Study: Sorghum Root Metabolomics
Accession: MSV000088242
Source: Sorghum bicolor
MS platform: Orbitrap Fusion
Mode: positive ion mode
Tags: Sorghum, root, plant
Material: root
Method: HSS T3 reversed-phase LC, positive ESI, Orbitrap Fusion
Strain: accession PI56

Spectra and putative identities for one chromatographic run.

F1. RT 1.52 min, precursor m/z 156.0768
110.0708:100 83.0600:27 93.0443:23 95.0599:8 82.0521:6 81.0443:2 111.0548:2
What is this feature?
Neutral formula C6H9N3O2 ([M+H]+); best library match histidine, SMILES NC(Cc1c[nH]cn1)C(=O)O.
Peak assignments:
83.0600 C4H7N2+ (piece *Cc1c[nH]cn1)
93.0443 C5H5N2+
95.0599 C5H7N2+
110.0708 C5H8N3+ histidine immonium

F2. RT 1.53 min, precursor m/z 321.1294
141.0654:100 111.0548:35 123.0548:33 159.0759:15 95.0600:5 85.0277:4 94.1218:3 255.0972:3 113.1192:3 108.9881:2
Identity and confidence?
Ion C12H21N2O8+, likely [M+H]+ of C12H20N2O8; structure open.
Peak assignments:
95.0600 C5H7N2+
111.0548 C5H7N2O+
123.0548 C6H7N2O+
141.0654 C6H9N2O2+
159.0759 C6H11N2O3+

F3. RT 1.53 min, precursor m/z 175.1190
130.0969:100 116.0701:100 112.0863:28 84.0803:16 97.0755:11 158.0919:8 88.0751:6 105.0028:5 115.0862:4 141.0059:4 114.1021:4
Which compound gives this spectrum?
[M+H]+ of C6H14N4O2: Arginine, NC(N)=NCCCC(N)C(=O)O. Class: Carboxylic acids and derivatives.
Structure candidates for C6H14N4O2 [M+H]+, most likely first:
Arginine, NC(N)=NCCCC(N)C(=O)O 0.91
other 0.09
Peak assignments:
84.0803 C5H10N+
88.0751 C4H10NO+
97.0755 C5H9N2+
112.0863 C5H10N3+
115.0862 C5H11N2O+
116.0701 C5H10NO2+ (piece *CCCC(N)C(=O)O)
130.0969 C5H12N3O+
158.0919 C6H12N3O2+

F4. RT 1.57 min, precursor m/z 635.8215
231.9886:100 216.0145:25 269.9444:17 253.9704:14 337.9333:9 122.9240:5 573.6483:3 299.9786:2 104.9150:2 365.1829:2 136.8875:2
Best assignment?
No annotation.

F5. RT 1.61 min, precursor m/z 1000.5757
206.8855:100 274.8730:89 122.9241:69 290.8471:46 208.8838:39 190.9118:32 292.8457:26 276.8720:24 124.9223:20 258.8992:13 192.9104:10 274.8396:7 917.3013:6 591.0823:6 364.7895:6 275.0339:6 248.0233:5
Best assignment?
No confident match or formula.

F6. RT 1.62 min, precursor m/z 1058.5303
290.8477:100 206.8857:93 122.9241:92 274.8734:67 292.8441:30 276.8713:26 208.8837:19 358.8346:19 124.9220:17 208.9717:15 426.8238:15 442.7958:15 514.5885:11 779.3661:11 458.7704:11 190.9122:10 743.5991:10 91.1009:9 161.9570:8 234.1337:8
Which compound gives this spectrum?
Unknown.

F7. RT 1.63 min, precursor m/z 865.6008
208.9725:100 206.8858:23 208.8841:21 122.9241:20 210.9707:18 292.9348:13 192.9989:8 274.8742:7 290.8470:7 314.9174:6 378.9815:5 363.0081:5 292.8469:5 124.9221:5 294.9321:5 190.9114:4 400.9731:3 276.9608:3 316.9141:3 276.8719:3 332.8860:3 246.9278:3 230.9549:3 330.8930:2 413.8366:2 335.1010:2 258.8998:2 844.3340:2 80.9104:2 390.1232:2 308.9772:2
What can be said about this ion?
No confident match or formula.

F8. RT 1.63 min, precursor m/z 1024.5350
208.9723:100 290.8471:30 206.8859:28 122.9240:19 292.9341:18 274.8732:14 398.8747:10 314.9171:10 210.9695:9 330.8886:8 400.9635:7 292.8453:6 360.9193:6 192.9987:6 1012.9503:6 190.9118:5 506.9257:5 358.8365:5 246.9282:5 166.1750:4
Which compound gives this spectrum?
Unknown.

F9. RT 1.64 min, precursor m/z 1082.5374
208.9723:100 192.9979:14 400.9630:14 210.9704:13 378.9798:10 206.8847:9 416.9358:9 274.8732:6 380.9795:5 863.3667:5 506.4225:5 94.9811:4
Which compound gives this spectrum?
Unknown.

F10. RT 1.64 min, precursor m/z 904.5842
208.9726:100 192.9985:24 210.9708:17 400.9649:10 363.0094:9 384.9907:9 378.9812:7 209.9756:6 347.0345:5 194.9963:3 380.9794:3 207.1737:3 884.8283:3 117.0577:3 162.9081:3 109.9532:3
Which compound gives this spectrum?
No annotation.

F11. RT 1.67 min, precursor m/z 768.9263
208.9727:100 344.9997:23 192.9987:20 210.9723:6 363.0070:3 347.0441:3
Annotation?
Unknown.

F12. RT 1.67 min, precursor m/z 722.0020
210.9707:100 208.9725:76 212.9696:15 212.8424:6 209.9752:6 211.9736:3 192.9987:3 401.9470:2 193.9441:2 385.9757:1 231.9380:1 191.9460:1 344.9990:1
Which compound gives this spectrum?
No annotation.

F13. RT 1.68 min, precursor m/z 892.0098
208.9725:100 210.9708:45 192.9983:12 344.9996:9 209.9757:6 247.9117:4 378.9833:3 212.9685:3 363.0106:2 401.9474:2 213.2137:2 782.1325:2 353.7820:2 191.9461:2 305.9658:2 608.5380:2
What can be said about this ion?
No annotation.

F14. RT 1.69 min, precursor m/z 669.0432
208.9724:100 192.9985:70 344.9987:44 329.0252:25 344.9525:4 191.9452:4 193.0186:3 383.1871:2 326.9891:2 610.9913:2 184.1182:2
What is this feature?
Unassigned.

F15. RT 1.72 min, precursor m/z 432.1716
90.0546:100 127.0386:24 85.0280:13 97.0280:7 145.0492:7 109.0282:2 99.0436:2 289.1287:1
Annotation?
Tentative composition C15H30NO13+. This ion alone may not settle the call.
Peak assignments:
85.0280 C4H5O2+
90.0546 C3H8NO2+
97.0280 C5H5O2+
127.0386 C6H7O3+
145.0492 C6H9O4+

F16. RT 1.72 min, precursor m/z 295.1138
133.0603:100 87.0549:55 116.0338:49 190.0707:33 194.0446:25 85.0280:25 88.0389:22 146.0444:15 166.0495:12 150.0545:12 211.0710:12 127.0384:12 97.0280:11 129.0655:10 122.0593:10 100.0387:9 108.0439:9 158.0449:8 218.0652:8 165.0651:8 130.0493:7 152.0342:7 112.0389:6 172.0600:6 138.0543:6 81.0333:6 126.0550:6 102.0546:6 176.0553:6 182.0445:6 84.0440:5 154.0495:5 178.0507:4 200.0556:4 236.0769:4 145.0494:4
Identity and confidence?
Ion C10H19N2O8+, likely [M+H]+ of C10H18N2O8; structure open. Class: Carboxylic acids and derivatives.
Structure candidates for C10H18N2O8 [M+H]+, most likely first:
NC(=O)CC(NC1OC(CO)C(O)C(O)C1O)C(=O)O 0.14
other 0.86
Peak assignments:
81.0333 C5H5O+
84.0440 C4H6NO+
85.0280 C4H5O2+
87.0549 C3H7N2O+
88.0389 C3H6NO2+
97.0280 C5H5O2+
100.0387 C4H6NO2+
102.0546 C4H8NO2+
108.0439 C6H6NO+
112.0389 C5H6NO2+
116.0338 C4H6NO3+
122.0593 C7H8NO+
126.0550 C6H8NO2+
127.0384 C6H7O3+
129.0655 C5H9N2O2+
130.0493 C5H8NO3+
133.0603 C4H9N2O3+
138.0543 C7H8NO2+
146.0444 C5H8NO4+
150.0545 C8H8NO2+
152.0342 C7H6NO3+
154.0495 C7H8NO3+
158.0449 C6H8NO4+
165.0651 C8H9N2O2+
166.0495 C8H8NO3+
172.0600 C7H10NO4+
176.0553 C6H10NO5+
182.0445 C8H8NO4+
190.0707 C7H12NO5+
194.0446 C9H8NO4+
200.0556 C8H10NO5+
211.0710 C9H11N2O4+
218.0652 C8H12NO6+

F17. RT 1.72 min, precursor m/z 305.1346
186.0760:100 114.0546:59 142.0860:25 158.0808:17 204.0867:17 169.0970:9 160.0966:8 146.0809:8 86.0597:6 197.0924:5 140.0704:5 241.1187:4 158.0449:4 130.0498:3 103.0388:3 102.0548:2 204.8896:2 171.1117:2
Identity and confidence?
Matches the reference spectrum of Deoxymugineic acid (DMA). Formula C12H20N2O7, ion [M+H]+, structure O=C(O)C(O)CCNC(CCN1CCC1C(=O)O)C(=O)O.
Peak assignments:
86.0597 C4H8NO+
102.0548 C4H8NO2+ (piece *N1CCC1C(=O)O)
103.0388 C4H7O3+ (piece *CCC(O)C(=O)O)
114.0546 C5H8NO2+ (piece *CN1CCC1C(=O)O)
130.0498 C5H8NO3+
140.0704 C7H10NO2+
142.0860 C7H12NO2+
146.0809 C6H12NO3+
158.0449 C6H8NO4+
158.0808 C7H12NO3+
160.0966 C7H14NO3+
169.0970 C8H13N2O2+
171.1117 C8H15N2O2+
186.0760 C8H12NO4+ (piece *C(CCN1CCC1C(=O)O)C(=O)O)
197.0924 C9H13N2O3+
204.0867 C8H14NO5+ (piece *CCC(NCCC(O)C(=O)O)C(=O)O)

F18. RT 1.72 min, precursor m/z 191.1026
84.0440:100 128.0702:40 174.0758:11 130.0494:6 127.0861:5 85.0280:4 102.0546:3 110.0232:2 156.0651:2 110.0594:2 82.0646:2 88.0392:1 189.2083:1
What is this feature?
Ion C7H15N2O4+, likely [M+H]+ of C7H14N2O4; structure open.
Structure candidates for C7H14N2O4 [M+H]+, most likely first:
n5-(2-hydroxyethyl)-l-glutamine, NC(CCC(=O)NCCO)C(=O)O 0.41
other 0.59
Peak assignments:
84.0440 C4H6NO+
127.0861 C6H11N2O+
128.0702 C6H10NO2+
130.0494 C5H8NO3+
174.0758 C7H12NO4+
